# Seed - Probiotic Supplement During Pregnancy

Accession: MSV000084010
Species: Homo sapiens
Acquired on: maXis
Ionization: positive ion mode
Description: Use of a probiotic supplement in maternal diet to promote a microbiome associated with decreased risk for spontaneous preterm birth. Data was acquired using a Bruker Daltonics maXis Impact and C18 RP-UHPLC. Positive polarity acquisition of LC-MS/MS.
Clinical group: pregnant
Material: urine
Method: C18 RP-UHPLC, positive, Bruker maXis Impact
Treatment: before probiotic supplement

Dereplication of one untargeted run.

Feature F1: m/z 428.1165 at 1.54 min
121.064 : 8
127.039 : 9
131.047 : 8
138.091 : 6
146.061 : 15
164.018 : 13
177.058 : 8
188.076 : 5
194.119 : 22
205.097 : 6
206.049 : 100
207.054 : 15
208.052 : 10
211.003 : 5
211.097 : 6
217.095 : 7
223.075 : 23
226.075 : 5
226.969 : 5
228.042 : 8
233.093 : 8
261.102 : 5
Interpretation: Unknown.

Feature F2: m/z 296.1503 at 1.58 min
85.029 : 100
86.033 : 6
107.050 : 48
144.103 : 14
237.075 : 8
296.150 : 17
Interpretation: Ion formula C15H22NO5+; adduct and structure open. Estimated probability 1.00.
Peaks:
296.150 C15H22NO5+ (precursor)
144.103 C7H14NO2+
107.050 C7H7O+
85.029 C4H5O2+
Structure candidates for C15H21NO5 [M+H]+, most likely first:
4-hydroxyphenylacetoylcarnitine, C[N+](C)(C)CC(CC(=O)[O-])OC(=O)Cc1ccc(O)cc1, p=0.28
C[N+](C)(C)CC(CC(=O)[O-])OC(=O)Cc1cccc(O)c1 (in silico), p=0.03
not listed, p=0.69

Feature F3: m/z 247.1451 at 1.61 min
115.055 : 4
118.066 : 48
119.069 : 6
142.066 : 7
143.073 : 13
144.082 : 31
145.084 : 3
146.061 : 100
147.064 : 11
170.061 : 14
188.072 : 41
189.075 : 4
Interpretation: Ion formula C14H19N2O2+; adduct and structure open. Estimated probability 1.00.
Peaks:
188.072 C11H10NO2+ loss of C3H9N
170.061 C11H8NO+ loss of C3H11NO
146.061 C9H8NO+
144.082 C10H10N+
143.073 C10H9N+•
142.066 C10H8N+
118.066 C8H8N+
115.055 C9H7+

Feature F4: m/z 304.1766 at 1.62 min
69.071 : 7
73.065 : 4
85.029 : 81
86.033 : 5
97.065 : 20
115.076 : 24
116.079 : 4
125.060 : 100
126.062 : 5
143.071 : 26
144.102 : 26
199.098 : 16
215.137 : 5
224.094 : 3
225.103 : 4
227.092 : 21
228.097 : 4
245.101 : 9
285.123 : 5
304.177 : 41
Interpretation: Lipid: CAR 7:1;O2 (C14H25NO6, [M+H]+).
Peaks:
304.177 C14H26NO6+ (precursor)
227.092 C11H15O5+ loss of C3H11NO
199.098 C10H15O4+
144.102 C7H14NO2+
143.071 C7H11O3+
125.060 C7H9O2+
115.076 C6H11O2+
97.065 C6H9O+
85.029 C4H5O2+
69.071 C5H9+

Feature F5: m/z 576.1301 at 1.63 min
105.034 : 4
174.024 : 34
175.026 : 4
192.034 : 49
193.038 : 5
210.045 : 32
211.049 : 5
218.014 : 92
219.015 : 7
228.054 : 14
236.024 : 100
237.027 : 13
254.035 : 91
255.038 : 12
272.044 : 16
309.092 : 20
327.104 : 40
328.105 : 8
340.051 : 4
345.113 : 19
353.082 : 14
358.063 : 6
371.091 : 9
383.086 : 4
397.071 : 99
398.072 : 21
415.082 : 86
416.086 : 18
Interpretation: No confident match or formula.

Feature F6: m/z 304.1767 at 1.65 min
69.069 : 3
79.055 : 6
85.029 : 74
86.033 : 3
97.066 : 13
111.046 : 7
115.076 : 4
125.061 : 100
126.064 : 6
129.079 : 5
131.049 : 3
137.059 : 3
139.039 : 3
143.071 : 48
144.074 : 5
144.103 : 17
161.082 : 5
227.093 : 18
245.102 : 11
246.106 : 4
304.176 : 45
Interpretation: [M+H]+ of CAR 7:1;O2, C14H25NO6 (rule-based lipid annotation).
Peaks:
304.176 C14H26NO6+ (precursor)
245.102 C11H17O6+ loss of C3H9N
227.093 C11H15O5+ loss of C3H11NO
161.082 C7H13O4+
144.103 C7H14NO2+
143.071 C7H11O3+
125.061 C7H9O2+
115.076 C6H11O2+
97.066 C6H9O+
85.029 C4H5O2+
79.055 C6H7+

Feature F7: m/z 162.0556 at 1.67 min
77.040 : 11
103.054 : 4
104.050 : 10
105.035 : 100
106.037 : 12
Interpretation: Ion formula C9H8NO2+; adduct and structure open. May be an in-source fragment. Estimated probability 1.00.
Peaks:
105.035 C7H5O+ loss of C2H3NO
104.050 C7H6N+ loss of C2H2O2
77.040 C6H5+ loss of C3H3NO2

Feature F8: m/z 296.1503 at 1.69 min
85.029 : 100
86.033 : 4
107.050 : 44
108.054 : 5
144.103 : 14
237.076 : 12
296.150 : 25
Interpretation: Ion formula C15H22NO5+; adduct and structure open. Class: Fatty Acyls. Estimated probability 1.00.
Peaks:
296.150 C15H22NO5+ (precursor)
237.076 C12H13O5+ loss of C3H9N
144.103 C7H14NO2+
107.050 C7H7O+
85.029 C4H5O2+
Structure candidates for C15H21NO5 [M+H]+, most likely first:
4-hydroxyphenylacetoylcarnitine, C[N+](C)(C)CC(CC(=O)[O-])OC(=O)Cc1ccc(O)cc1, p=0.28
C[N+](C)(C)CC(CC(=O)[O-])OC(=O)Cc1cccc(O)c1 (in silico), p=0.03
not listed, p=0.69

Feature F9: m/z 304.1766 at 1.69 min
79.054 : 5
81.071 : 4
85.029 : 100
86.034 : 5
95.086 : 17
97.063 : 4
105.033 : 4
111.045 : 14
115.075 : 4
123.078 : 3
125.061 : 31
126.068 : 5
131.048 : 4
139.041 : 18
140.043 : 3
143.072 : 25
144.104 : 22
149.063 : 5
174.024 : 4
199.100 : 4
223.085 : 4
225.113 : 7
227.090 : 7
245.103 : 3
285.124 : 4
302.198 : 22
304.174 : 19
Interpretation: CAR 7:1;O2, C14H25NO6, [M+H]+; acylcarnitine by its class-specific fragments.
Peaks:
304.174 C14H26NO6+ (precursor)
225.113 C12H17O4+ loss of C2H9NO2
144.104 C7H14NO2+
143.072 C7H11O3+
139.041 C7H7O3+
125.061 C7H9O2+
111.045 C6H7O2+
95.086 C7H11+
85.029 C4H5O2+
81.071 C6H9+
79.054 C6H7+

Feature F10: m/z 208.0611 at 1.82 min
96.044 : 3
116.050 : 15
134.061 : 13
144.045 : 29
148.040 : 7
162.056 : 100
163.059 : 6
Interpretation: C10H10NO4+; most likely C10H9NO4 as [M+H]+. No structure assigned. Estimated probability 1.00.
Peaks:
162.056 C9H8NO2+ loss of CH2O2
148.040 C8H6NO2+ loss of C2H4O2
144.045 C9H6NO+ loss of CH2O2 + H2O
134.061 C8H8NO+ loss of C2H2O3
116.050 C8H6N+ loss of C2H4O4
Structure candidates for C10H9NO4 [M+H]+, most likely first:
2-(7-hydroxy-2-oxo-1,3-dihydroindol-3-yl)acetic acid, O=C(O)CC1C(=O)Nc2c(O)cccc21, p=0.14
2-(6-hydroxy-2-oxo-1,3-dihydroindol-3-yl)acetic acid, O=C(O)CC1C(=O)Nc2cc(O)ccc21, p=0.05
2-(5-hydroxy-2-oxo-1,3-dihydroindol-3-yl)acetic acid, O=C(O)CC1C(=O)Nc2ccc(O)cc21 (in silico), p=0.03
not listed, p=0.78

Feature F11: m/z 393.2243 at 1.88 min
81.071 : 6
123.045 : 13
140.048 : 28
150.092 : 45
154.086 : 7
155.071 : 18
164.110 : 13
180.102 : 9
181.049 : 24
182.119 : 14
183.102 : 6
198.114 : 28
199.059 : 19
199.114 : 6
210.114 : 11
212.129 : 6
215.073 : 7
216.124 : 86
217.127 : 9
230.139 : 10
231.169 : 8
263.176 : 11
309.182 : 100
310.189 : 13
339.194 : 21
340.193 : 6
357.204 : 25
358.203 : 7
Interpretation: C17H33N2O8+; most likely C17H32N2O8 as [M+H]+. No structure assigned. Estimated probability 0.93.
Peaks:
357.204 C17H29N2O6+ loss of 2 H2O
339.194 C17H27N2O5+ loss of 3 H2O
310.189 C13H28NO7+ loss of C4H5NO
309.182 C16H25N2O4+ loss of CH8O4
263.176 C15H23N2O2+
230.139 C11H20NO4+
216.124 C10H18NO4+
212.129 C11H18NO3+
210.114 C11H16NO3+
199.114 C14H15O+
198.114 C10H16NO3+
183.102 C10H15O3+
182.119 C10H16NO2+
180.102 C10H14NO2+
155.071 C8H11O3+
150.092 C9H12NO+
140.048 C7H8O3+•
123.045 C7H7O2+
81.071 C6H9+

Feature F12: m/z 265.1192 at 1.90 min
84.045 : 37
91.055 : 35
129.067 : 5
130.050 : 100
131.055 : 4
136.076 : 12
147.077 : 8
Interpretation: [M+H]+, C13H16N2O4, NC(=O)CCC(NC(=O)Cc1ccccc1)C(=O)O, Phenylacetylglutamine [level 2].
Peaks:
147.077 C5H11N2O3+
136.076 C8H10NO+
130.050 C5H8NO3+
129.067 C5H9N2O2+
91.055 C7H7+ benzyl/tropylium
84.045 C4H6NO+

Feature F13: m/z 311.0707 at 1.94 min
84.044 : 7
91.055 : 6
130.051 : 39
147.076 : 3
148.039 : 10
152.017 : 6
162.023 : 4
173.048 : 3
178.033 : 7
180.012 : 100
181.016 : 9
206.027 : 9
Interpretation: C13H15N2O5S+; most likely C13H14N2O5S as [M+H]+. No structure assigned. Class: Carboxylic acids and derivatives. Estimated probability 0.97.
Peaks:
206.027 C10H8NO2S+
180.012 C8H6NO2S+
178.033 C9H8NOS+
162.023 C5H8NO3S+
152.017 C7H6NOS+
148.039 C8H6NO2+
130.051 C5H8NO3+
91.055 C7H7+
84.044 C4H6NO+

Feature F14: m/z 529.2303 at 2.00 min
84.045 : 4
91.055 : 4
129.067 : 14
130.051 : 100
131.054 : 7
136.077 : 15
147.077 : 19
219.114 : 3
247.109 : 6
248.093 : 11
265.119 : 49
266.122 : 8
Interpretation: Ion formula C26H33N4O8+; adduct and structure open. Class: Carboxylic acids and derivatives. Estimated probability 1.00.
Peaks:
265.119 C13H17N2O4+
248.093 C13H14NO4+
247.109 C13H15N2O3+
147.077 C5H11N2O3+
136.077 C8H10NO+
130.051 C5H8NO3+
129.067 C5H9N2O2+
91.055 C7H7+
84.045 C4H6NO+
Structure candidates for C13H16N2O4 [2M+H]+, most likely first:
Phenylacetylglutamine, NC(=O)CCC(NC(=O)Cc1ccccc1)C(=O)O, p=0.30
not listed, p=0.70

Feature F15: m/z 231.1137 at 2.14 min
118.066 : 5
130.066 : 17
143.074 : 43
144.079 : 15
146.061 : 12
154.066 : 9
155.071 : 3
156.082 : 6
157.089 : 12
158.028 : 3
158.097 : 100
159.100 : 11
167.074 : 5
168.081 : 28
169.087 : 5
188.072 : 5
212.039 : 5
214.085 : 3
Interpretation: C13H14N2O2, seen as [M+H]+. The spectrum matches Tetrahydroharman-3-carboxylic acid, CC1NC(C(=O)O)Cc2c1[nH]c1ccccc21 (MSI level 2). No standard was run, so an isomer is possible.
Peaks:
188.072 C11H10NO2+ loss of C2H5N
168.081 C12H10N+ loss of CH5NO2
158.097 C11H12N+ loss of C2H3NO2
157.089 C11H11N+•
156.082 C11H10N+ loss of C2H5NO2
154.066 C11H8N+ loss of C2H7NO2
146.061 C9H8NO+ loss of C4H7NO
143.074 C10H9N+•
130.066 C9H8N+ indolylmethyl (quinolinium)
118.066 C8H8N+

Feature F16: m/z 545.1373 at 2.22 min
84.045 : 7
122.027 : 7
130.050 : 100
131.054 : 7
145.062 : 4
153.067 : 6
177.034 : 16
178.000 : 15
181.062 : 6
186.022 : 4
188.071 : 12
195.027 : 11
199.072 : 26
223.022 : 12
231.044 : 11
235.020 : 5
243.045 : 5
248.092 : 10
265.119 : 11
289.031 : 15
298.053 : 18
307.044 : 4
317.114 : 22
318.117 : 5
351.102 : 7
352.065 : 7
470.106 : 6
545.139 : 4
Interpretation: C21H29N4O9S2+; most likely C21H28N4O9S2 as [M+H]+. No structure assigned. Estimated probability 0.99.
Peaks:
545.139 C21H29N4O9S2+ (precursor)
470.106 C19H24N3O7S2+ loss of C2H5NO2
265.119 C13H17N2O4+
199.072 C8H11N2O4+
188.071 C11H10NO2+
181.062 C8H9N2O3+
178.000 C5H8NO2S2+
153.067 C7H9N2O2+
145.062 C5H9N2O3+
130.050 C5H8NO3+
122.027 C3H8NO2S+
84.045 C4H6NO+
Structure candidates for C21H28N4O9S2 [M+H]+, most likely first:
NC(CSSCC(NC(=O)CCC(NC(=O)Cc1ccccc1)C(=O)O)C(=O)NCC(=O)O)C(=O)O (in silico), p=0.20
not listed, p=0.80

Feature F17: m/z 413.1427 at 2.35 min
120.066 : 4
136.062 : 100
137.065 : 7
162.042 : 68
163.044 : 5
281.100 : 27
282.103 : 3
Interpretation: N6-Threonylcarbamoyladenosine, C15H20N6O8, [M+H]+, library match (level 2). SMILES CC(O)C(NC(=O)Nc1ncnc2c1ncn2C1OC(CO)C(O)C1O)C(=O)O.
Peaks:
162.042 C6H4N5O+
136.062 C5H6N5+ protonated adenine
120.066 C4H10NO3+

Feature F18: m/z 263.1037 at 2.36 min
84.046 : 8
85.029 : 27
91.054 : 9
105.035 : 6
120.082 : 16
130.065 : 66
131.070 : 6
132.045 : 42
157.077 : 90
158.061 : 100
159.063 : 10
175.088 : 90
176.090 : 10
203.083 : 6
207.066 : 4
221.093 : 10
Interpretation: C13H15N2O4+; most likely C13H14N2O4 as [M+H]+. No structure assigned. Estimated probability 0.97.
Peaks:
221.093 C11H13N2O3+ loss of C2H2O
207.066 C11H11O4+ loss of C2H4N2
203.083 C11H11N2O2+ loss of C2H4O2
175.088 C10H11N2O+ loss of C3H4O3
158.061 C10H8NO+
157.077 C10H9N2+
132.045 C8H6NO+
130.065 C9H8N+
120.082 C8H10N+
105.035 C7H5O+
91.054 C7H7+
85.029 C4H5O2+
84.046 C4H6NO+
Structure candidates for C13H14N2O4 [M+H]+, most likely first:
2-acetamido-3-(2-oxo-1,3-dihydroindol-3-yl)propanoic acid, CC(=O)NC(CC1C(=O)Nc2ccccc21)C(=O)O, p=0.30
CC(=O)N1C(C(=O)O)CC2(O)c3ccccc3NC12, p=0.15
not listed, p=0.55

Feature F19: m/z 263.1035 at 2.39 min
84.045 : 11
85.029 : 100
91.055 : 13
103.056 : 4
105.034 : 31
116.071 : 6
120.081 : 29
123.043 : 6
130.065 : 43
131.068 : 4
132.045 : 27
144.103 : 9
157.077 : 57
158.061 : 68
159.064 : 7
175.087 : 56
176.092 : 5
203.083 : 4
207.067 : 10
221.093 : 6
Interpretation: C13H15N2O4+; most likely C13H14N2O4 as [M+H]+. No structure assigned. Estimated probability 0.94.
Peaks:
221.093 C11H13N2O3+ loss of C2H2O
207.067 C11H11O4+ loss of C2H4N2
203.083 C11H11N2O2+ loss of C2H4O2
175.087 C10H11N2O+ loss of C3H4O3
158.061 C10H8NO+
157.077 C10H9N2+
132.045 C8H6NO+
130.065 C9H8N+
120.081 C8H10N+
116.071 C5H10NO2+
105.034 C7H5O+
103.056 C8H7+
91.055 C7H7+
85.029 C4H5O2+
84.045 C4H6NO+
Structure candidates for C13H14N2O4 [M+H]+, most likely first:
2-acetamido-3-(2-oxo-1,3-dihydroindol-3-yl)propanoic acid, CC(=O)NC(CC1C(=O)Nc2ccccc21)C(=O)O, p=0.30
CC(=O)N1C(C(=O)O)CC2(O)c3ccccc3NC12, p=0.15
not listed, p=0.55

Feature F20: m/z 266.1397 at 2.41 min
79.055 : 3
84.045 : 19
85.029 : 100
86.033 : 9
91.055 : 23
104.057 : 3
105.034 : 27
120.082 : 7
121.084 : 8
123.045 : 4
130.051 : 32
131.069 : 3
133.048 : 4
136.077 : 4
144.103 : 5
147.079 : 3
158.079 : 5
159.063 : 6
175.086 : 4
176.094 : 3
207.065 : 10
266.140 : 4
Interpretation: Ion formula C14H20NO4+; adduct and structure open. Estimated probability 1.00.
Peaks:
266.140 C14H20NO4+ (precursor)
207.065 C11H11O4+ loss of C3H9N
144.103 C7H14NO2+
136.077 C8H10NO+
130.051 C5H8NO3+
120.082 C8H10N+
105.034 C7H5O+
91.055 C7H7+
85.029 C4H5O2+
84.045 C4H6NO+

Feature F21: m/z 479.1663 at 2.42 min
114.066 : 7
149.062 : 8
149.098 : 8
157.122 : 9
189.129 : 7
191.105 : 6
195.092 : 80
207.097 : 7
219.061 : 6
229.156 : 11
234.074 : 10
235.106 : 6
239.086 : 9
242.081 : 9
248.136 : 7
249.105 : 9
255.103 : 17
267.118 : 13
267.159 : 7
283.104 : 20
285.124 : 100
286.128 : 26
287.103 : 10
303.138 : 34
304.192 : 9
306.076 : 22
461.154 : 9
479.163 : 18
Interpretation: Unassigned.

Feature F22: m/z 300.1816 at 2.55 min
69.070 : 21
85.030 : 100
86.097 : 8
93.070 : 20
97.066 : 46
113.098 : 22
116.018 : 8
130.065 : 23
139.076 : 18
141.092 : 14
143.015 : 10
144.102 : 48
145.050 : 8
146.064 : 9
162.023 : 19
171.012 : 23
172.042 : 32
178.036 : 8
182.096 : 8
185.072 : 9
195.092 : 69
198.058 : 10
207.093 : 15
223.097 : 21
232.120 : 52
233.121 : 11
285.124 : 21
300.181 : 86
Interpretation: Lipid: CAR 8:2;O (C15H25NO5, [M+H]+).
Peaks:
300.181 C15H26NO5+ (precursor)
232.120 C10H18NO5+ loss of C5H8
223.097 C12H15O4+ loss of C3H11NO
145.050 C6H9O4+
144.102 C7H14NO2+
141.092 C8H13O2+
139.076 C8H11O2+
113.098 C7H13O+
97.066 C6H9O+
93.070 C7H9+
86.097 C5H12N+
85.030 C4H5O2+
69.070 C5H9+
